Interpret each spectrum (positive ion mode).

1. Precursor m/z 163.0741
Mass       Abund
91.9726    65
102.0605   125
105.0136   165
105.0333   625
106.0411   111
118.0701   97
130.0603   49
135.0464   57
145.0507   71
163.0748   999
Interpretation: Ion formula C10H11O2+; adduct and structure open. Possibly formed in the source. RT = 165 s.
Peak formulas, by exact mass: 105.0333: C7H5O+; 163.0748: C10H11O2+ (precursor)

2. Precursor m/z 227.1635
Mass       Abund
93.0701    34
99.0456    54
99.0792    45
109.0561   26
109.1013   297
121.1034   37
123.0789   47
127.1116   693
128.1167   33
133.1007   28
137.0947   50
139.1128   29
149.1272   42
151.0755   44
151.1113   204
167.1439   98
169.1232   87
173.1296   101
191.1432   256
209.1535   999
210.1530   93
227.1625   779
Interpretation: Ion formula C13H23O3+; adduct and structure open. RT = 175 s.
Peak formulas, by exact mass: 99.0456: C5H7O2+; 99.0792: C6H11O+; 109.1013: C8H13+; 123.0789: C8H11O+; 127.1116: C8H15O+; 137.0947: C9H13O+; 151.1113: C10H15O+; 167.1439: C11H19O+; 169.1232: C10H17O2+; 191.1432: C13H19O+; 209.1535: C13H21O2+; 227.1625: C13H23O3+ (precursor)

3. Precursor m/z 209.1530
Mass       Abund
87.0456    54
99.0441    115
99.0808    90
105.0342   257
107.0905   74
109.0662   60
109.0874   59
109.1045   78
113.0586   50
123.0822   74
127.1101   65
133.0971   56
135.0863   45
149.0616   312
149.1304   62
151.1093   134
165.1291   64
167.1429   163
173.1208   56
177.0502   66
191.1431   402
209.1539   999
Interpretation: Ion formula C13H21O2+; adduct and structure open. RT = 179 s.
Peak formulas, by exact mass: 87.0456: C4H7O2+; 99.0441: C5H7O2+; 99.0808: C6H11O+; 105.0342: C7H5O+; 109.0662: C7H9O+; 113.0586: C6H9O2+; 123.0822: C8H11O+; 127.1101: C8H15O+; 165.1291: C11H17O+; 167.1429: C11H19O+; 191.1431: C13H19O+; 209.1539: C13H21O2+ (precursor)
Possible structures for C13H20O2 [M+H]+ (probability): CC(=O)C=CC12OC1(C)CCCC2(C)C, p=50%; none of these, p=50%

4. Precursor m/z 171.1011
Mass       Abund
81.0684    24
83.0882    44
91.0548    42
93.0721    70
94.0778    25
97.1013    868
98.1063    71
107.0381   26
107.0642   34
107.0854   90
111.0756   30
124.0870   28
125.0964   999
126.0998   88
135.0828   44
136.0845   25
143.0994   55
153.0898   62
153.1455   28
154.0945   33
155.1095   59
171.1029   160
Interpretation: Ion formula C9H15O3+; adduct and structure open. RT = 186 s.
Peak formulas, by exact mass: 91.0548: C7H7+; 97.1013: C7H13+; 107.0854: C8H11+; 125.0964: C8H13O+; 153.0898: C9H13O2+; 171.1029: C9H15O3+ (precursor)
Possible structures for C9H14O3 [M+H]+ (probability): 3-butyl-3-methyloxolane-2,5-dione, CCCCC1(C)CC(=O)OC1=O, p=5%; 3,3,4,4-tetramethyloxane-2,6-dione, CC1(C)CC(=O)OC(=O)C1(C)C, p=5%; 3-methyl-3-propyloxane-2,6-dione, CCCC1(C)CCC(=O)OC1=O, p=3%; none of these, p=87%

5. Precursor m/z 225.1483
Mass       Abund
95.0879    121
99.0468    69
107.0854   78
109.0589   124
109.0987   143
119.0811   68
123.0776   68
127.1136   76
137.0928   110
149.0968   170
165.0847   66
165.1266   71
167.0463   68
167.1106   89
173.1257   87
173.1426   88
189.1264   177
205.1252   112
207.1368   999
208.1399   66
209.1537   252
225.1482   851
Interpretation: Ion formula C13H21O3+; adduct and structure open. RT = 186 s.
Peak formulas, by exact mass: 107.0854: C8H11+; 127.1136: C8H15O+; 149.0968: C10H13O+; 165.1266: C11H17O+; 189.1264: C13H17O+; 207.1368: C13H19O2+; 225.1482: C13H21O3+ (precursor)

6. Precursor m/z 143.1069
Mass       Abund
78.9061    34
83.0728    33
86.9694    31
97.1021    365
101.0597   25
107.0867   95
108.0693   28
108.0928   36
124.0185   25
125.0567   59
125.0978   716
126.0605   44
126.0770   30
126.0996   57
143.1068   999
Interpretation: C8H15O2+; most likely C8H14O2 as [M+H]+. No structure assigned. Likely class: Lactones. RT = 200 s.
Peak formulas, by exact mass: 97.1021: C7H13+; 107.0867: C8H11+; 125.0978: C8H13O+; 143.1068: C8H15O2+ (precursor)
Possible structures for C8H14O2 [M+H]+ (probability): CCCC1CCCC(=O)O1, p=28%; gamma-Octanolactone, CCCCC1CCC(=O)O1, p=12%; none of these, p=60%

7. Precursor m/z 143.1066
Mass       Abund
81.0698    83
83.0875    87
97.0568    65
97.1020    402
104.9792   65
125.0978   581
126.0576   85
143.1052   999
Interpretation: Ion formula C8H15O2+; adduct and structure open. Likely class: Lactones. RT = 202 s.
Peak formulas, by exact mass: 81.0698: C6H9+; 97.1020: C7H13+; 125.0978: C8H13O+; 143.1052: C8H15O2+ (precursor)

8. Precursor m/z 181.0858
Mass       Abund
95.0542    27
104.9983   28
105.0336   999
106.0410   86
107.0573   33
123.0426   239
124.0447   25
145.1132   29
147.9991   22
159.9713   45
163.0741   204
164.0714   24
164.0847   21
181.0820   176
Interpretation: C10H13O3+; most likely C10H12O3 as [M+H]+. No structure assigned. Likely class: Benzene and substituted derivatives. RT = 205 s.
Peak formulas, by exact mass: 105.0336: C7H5O+; 123.0426: C7H7O2+; 163.0741: C10H11O2+
Possible structures for C10H12O3 [M+H]+ (probability): 2-hydroxypropyl benzoate, CC(O)COC(=O)c1ccccc1, p=28%; 1-hydroxypropan-2-yl benzoate, CC(CO)OC(=O)c1ccccc1, p=16%; 3-hydroxypropyl benzoate, O=C(OCCCO)c1ccccc1, p=5%; none of these, p=51%

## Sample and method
Sample origin: Homo sapiens
MS platform: maXis
Treatment: decomposition of donor body outdoors
Clinical group: deceased
Material: skin swab
Method: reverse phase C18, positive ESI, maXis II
Extract: 80% methanol
Title: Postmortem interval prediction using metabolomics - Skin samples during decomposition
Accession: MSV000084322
